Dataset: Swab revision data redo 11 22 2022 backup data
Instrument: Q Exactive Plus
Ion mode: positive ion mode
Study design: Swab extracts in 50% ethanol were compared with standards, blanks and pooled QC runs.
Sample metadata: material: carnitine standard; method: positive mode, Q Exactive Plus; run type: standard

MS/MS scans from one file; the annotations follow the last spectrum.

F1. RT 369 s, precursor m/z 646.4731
57.071 = 173 "C4H9+"
69.070 = 45 "C5H9+"
71.086 = 360 "C5H11+"
73.065 = 84 "C4H9O+"
85.102 = 194 "C6H13+"
87.045 = 119 "C4H7O2+"
89.060 = 1000 "C4H9O2+"
117.091 = 76 "C6H13O2+"
133.086 = 439 "C6H13O3+"
177.112 = 178 "C8H17O4+"
215.201 = 100 "C13H27O2+"
259.226 = 60 "C15H31O3+"
F2. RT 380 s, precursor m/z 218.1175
60.918 = 15
76.040 = 21 "C2H6NO2+"
86.103 = 19
91.054 = 21 "C7H7+"
98.060 = 16 "C5H8NO+"
98.097 = 17 "C6H12N+"
105.034 = 30 "C7H5O+"
105.070 = 24 "C8H9+"
112.076 = 26 "C6H10NO+"
116.071 = 18 "C5H10NO2+"
144.080 = 23 "C10H10N+"
158.082 = 31
162.092 = 203 "C10H12NO+"
170.081 = 43
172.075 = 21
172.088 = 28 "C12H12O+•"
172.112 = 28 "C12H14N+"
189.114 = 24 "C12H15NO+•"
190.086 = 57 "C11H12NO2+"
190.123 = 56 "C12H16NO+"
200.071 = 34
200.106 = 20
216.104 = 19
218.117 = 1000 "precursor"
F3. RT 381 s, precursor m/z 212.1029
55.055 = 62 "C4H7+"
67.055 = 78 "C5H7+"
70.066 = 126 "C4H8N+"
72.082 = 80 "C4H10N+"
81.070 = 55 "C6H9+"
82.066 = 68 "C5H8N+"
86.060 = 85 "C4H8NO+"
93.070 = 78 "C7H9+"
98.061 = 68 "C5H8NO+"
98.097 = 197 "C6H12N+"
98.985 = 61
109.076 = 158 "C6H9N2+"
110.061 = 74 "C6H8NO+"
114.066 = 169 "C4H8N3O+"
120.044 = 81 "C7H6NO+"
122.060 = 61 "C7H8NO+"
124.087 = 409 "C6H10N3+"
126.966 = 160
135.117 = 68
141.066 = 62 "C6H9N2O2+"
152.071 = 66 "C8H10NO2+"
152.081 = 55 "C7H10N3O+"
152.107 = 74
153.066 = 99 "C7H9N2O2+"
166.098 = 291 "C8H12N3O+"
166.122 = 218
170.063 = 58
170.093 = 132 "C7H12N3O2+"
170.956 = 55
181.097 = 63
184.075 = 56
185.071 = 200
194.093 = 102 "C9H12N3O2+"
194.118 = 145
195.077 = 92 "C9H11N2O3+"
212.105 = 1000 "precursor"
F4. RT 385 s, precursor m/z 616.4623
57.071 = 293 "C4H9+"
71.086 = 345 "C5H11+"
73.065 = 60 "C4H9O+"
83.086 = 56 "C6H11+"
85.102 = 337 "C6H13+"
87.044 = 62 "C4H7O2+"
89.060 = 1000 "C4H9O2+"
99.117 = 43 "C7H15+"
117.091 = 80 "C6H13O2+"
130.086 = 45
133.086 = 612 "C6H13O3+"
141.164 = 54
177.112 = 275 "C8H17O4+"
221.138 = 52 "C10H21O5+"
229.215 = 74
273.241 = 62
283.175 = 41 "C12H27O7+"
459.280 = 54
599.433 = 119
616.459 = 65 "precursor"
F5. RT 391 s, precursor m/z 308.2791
57.071 = 329 "C4H9+"
71.086 = 311 "C5H11+"
85.102 = 254 "C6H13+"
89.060 = 1000
105.070 = 69 "C8H9+"
128.934 = 47
129.974 = 43
133.086 = 249
151.097 = 790 "C6H15O4+"
186.178 = 47
251.767 = 42
278.716 = 40
291.253 = 453 "C16H35O4+"
301.202 = 49
F6. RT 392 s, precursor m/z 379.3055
57.071 = 300 "C4H9+"
71.086 = 283 "C5H11+"
73.065 = 42 "C4H9O+"
85.102 = 258 "C6H13+"
89.060 = 1000 "C4H9O2+"
133.086 = 414 "C6H13O3+"
177.112 = 98 "C8H17O4+"
239.149 = 128 "C10H23O6+"
379.307 = 72 "precursor"
F7. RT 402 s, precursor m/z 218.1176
70.893 = 43
70.897 = 40
71.896 = 22
72.081 = 24 "C4H10N+"
89.042 = 32
91.055 = 42 "C7H7+"
105.034 = 41 "C7H5O+"
133.032 = 28
147.054 = 28
154.086 = 34 "C8H12NO2+"
158.081 = 52
162.092 = 180 "C10H12NO+"
170.081 = 75
172.087 = 45
172.112 = 24 "C12H14N+"
190.086 = 58 "C11H12NO2+"
190.123 = 38 "C12H16NO+"
200.071 = 47
200.107 = 34 "C13H14NO+"
218.118 = 1000 "precursor"
F8. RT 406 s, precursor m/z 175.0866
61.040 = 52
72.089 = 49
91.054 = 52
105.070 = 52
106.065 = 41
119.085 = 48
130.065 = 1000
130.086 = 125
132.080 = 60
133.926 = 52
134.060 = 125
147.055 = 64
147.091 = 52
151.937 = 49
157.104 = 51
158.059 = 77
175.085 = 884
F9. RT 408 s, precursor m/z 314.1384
184.112 = 75 "C13H14N+"
212.107 = 102 "C14H14NO+"
268.096 = 1000 "C16H14NO3+"
286.107 = 191 "C16H16NO4+"
F10. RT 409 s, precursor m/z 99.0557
56.050 = 185 "C3H6N+"
57.045 = 32 "C2H5N2+"
71.050 = 15
71.061 = 23 "C3H7N2+"
81.045 = 17 "C4H5N2+"
82.029 = 26 "C4H4NO+"
99.056 = 1000 "precursor"
F11. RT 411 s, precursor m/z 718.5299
57.071 = 363 "C4H9+"
71.086 = 211 "C5H11+"
73.065 = 109 "C4H9O+"
85.102 = 181 "C6H13+"
87.045 = 94 "C4H7O2+"
89.060 = 1000 "C4H9O2+"
117.091 = 81 "C6H13O2+"
133.086 = 495 "C6H13O3+"
177.112 = 214 "C8H17O4+"
221.138 = 44 "C10H21O5+"
243.232 = 89 "C15H31O2+"
287.258 = 55 "C17H35O3+"
F12. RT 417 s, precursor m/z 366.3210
57.071 = 457 "C4H9+"
71.086 = 316 "C5H11+"
85.102 = 227 "C6H13+"
89.060 = 1000
107.071 = 68 "C4H11O3+"
133.086 = 325
177.112 = 75
195.123 = 442 "C8H19O5+"
243.232 = 58
349.294 = 798 "C19H41O5+"
349.336 = 50
F13. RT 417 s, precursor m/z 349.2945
57.071 = 404 "C4H9+"
71.086 = 264 "C5H11+"
73.066 = 41 "C4H9O+"
85.102 = 208 "C6H13+"
89.060 = 1000
107.071 = 77 "C4H11O3+"
130.086 = 40
133.086 = 310
151.097 = 59 "C6H15O4+"
177.112 = 63
195.123 = 326 "C8H19O5+"
349.295 = 111 "precursor"
F14. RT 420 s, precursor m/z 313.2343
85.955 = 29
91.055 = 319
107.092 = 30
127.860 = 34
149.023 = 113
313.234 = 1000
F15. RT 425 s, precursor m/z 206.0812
60.045 = 50 "C2H6NO+"
61.011 = 51
86.097 = 51
88.022 = 55
91.055 = 52 "C7H7+"
93.070 = 99 "C7H9+"
94.065 = 46 "C6H8N+"
95.061 = 88
103.055 = 246 "C8H7+"
106.066 = 46 "C7H8N+"
110.060 = 88 "C6H8NO+"
112.076 = 68
114.055 = 49 "C5H8NO2+"
116.053 = 85
121.065 = 609 "C8H9O+"
122.105 = 76
131.049 = 1000 "C9H7O+"
132.045 = 55 "C8H6NO+"
135.055 = 47
135.092 = 65
136.076 = 50 "C8H10NO+"
146.060 = 84 "C9H8NO+"
146.081 = 98
160.075 = 185 "C10H10NO+"
160.112 = 55
161.071 = 47
164.071 = 55 "C9H10NO2+"
164.092 = 55
177.968 = 64
178.050 = 288 "C9H8NO3+"
178.085 = 49
178.098 = 47
188.069 = 65
188.091 = 110
188.107 = 72
206.078 = 145
F16. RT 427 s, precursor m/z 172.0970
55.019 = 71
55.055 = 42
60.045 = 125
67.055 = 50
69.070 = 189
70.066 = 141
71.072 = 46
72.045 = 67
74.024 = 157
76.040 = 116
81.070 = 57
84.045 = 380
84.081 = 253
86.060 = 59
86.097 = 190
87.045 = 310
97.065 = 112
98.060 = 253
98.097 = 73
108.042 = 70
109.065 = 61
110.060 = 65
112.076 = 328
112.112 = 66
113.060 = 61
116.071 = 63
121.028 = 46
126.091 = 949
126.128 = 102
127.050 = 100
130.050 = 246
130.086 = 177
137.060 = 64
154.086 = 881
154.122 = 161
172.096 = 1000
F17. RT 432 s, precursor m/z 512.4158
57.071 = 70 "C4H9+"
87.045 = 53 "C4H7O2+"
89.060 = 1000 "C4H9O2+"
95.119 = 45
133.086 = 562 "C6H13O3+"
177.112 = 195 "C8H17O4+"
222.064 = 48
283.174 = 58
301.692 = 57
327.201 = 676 "C14H31O8+"
F18. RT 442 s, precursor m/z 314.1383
184.111 = 73
212.107 = 130 "C14H14NO+"
268.096 = 1000 "C16H14NO3+"
286.107 = 174 "C16H16NO4+"

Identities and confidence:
F1 (646.4731): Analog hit: Polidocanol | CCCCCCCCCCCCOCCOCCOCCOCCOCCOCCOCCOCCOCCO | [M+NH4]+ | delta +46.0055 | +CH2O2. So [M+NH4]+ of C31H64O12. The scaffold is a hypothesis.
F2 (218.1175): Composition C13H16NO2+; not identified further.
Chance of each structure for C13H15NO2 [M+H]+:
- O=Cc1cc2c3c(c1O)CCCN3CCC2 (36%)
- something else (64%)
F3 (212.1029): Ion C9H14N3O3+, likely [M+H]+ of C9H13N3O3; structure open. Class: Carboxylic acids and derivatives. Confidence 0.97.
F4 (616.4623): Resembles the [M+NH4]+ spectrum of Polidocanol (CCCCCCCCCCCCOCCOCCOCCOCCOCCOCCOCCOCCOCCO, m/z 600.4681); the precursor differs by +O. Formula C30H62O11, [M+NH4]+. Likely change: an extra oxygen (hydroxylated or oxidized form). Treat the relationship as a lead only.
F5 (308.2791): Ion C16H38NO4+, likely [M+NH4]+ of C16H34O4; structure open. Class: Organooxygen compounds.
Chance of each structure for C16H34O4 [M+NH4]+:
- 2-[2-(2-decoxyethoxy)ethoxy]ethanol, CCCCCCCCCCOCCOCCOCCO (49%)
- 2-[2-[2-(8-methylnonoxy)ethoxy]ethoxy]ethanol, CC(C)CCCCCCCOCCOCCOCCO (14%)
- 2-[2-[2-(3-methylnonoxy)ethoxy]ethoxy]ethanol, CCCCCCC(C)CCOCCOCCOCCO (6%)
- 2-[2-[2-(7-methylnonoxy)ethoxy]ethoxy]ethanol, CCC(C)CCCCCCOCCOCCOCCO (4%)
- something else (27%)
F6 (379.3055): Composition C20H43O6+; not identified further. Class: Organooxygen compounds. Confidence 1.00.
F7 (218.1176): Composition C13H16NO2+; not identified further. Confidence 0.96.
Chance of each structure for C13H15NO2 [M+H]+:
- O=Cc1cc2c3c(c1O)CCCN3CCC2 (35%)
- 2-[(4-hydroxy-2-methylphenyl)iminomethyl]cyclopentan-1-one, Cc1cc(O)ccc1N=CC1CCCC1=O (7%)
- something else (58%)
F8 (175.0866): Unassigned.
F9 (314.1384): [M+H]+ of C18H19NO4: Coumarin 314, CCOC(=O)c1cc2cc3c4c(c2oc1=O)CCCN4CCC3. Class: Coumarins and derivatives.
Chance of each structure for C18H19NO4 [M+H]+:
- Coumarin 314, CCOC(=O)c1cc2cc3c4c(c2oc1=O)CCCN4CCC3 (90%)
- something else (10%)
F10 (99.0557): Ion C4H7N2O+, likely [M+H]+ of C4H6N2O; structure open. Confidence 0.95.
Chance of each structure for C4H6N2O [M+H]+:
- 4-iminopyrrolidin-2-one, N=C1CNC(=O)C1 (8%)
- 3-methyl-1,4-dihydropyrazol-5-one, CC1=NNC(=O)C1 (5%)
- 4-methylideneimidazolidin-2-one, C=C1CNC(=O)N1 (3%)
- something else (84%)
F11 (718.5299): Ion C35H76NO13+, likely [M+NH4]+ of C35H72O13; structure open. Class: Organooxygen compounds. Confidence 0.99.
Chance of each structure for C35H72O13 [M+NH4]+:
- CCCCCCCCCCCOCCOCCOCCOCCOCCOCCOCCOCCOCCOCCOCCOCCO (48%)
- something else (52%)
F12 (366.3210): Ion C19H44NO5+, likely [M+NH4]+ of C19H40O5; structure open.
Chance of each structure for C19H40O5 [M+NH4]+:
- 2-[2-[2-(2-undecoxyethoxy)ethoxy]ethoxy]ethanol, CCCCCCCCCCCOCCOCCOCCOCCO (50%)
- 2-[2-[2-[2-(9-methyldecoxy)ethoxy]ethoxy]ethoxy]ethanol, CC(C)CCCCCCCCOCCOCCOCCOCCO (4%)
- something else (46%)
F13 (349.2945): Composition C19H41O5+; not identified further. Class: Organooxygen compounds. Confidence 1.00. May be an in-source fragment of F12.
F14 (313.2343): No confident match or formula.
F15 (206.0812): Composition C11H12NO3+; not identified further. Confidence 0.99.
F16 (172.0970): Unassigned.
F17 (512.4158): Ion C26H58NO8+, likely [M+NH4]+ of C26H54O8; structure open. Class: Organooxygen compounds.
Chance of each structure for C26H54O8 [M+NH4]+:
- Dodecylheptaglycol, CCCCCCCCCCCCOCCOCCOCCOCCOCCOCCOCCO (30%)
- CCCCCCCCCCC(C)OCCOCCOCCOCCOCCOCCOCCO (in silico) (5%)
- something else (65%)
F18 (314.1383): Composition C18H20NO4+; not identified further. Class: Coumarins and derivatives. Confidence 1.00.
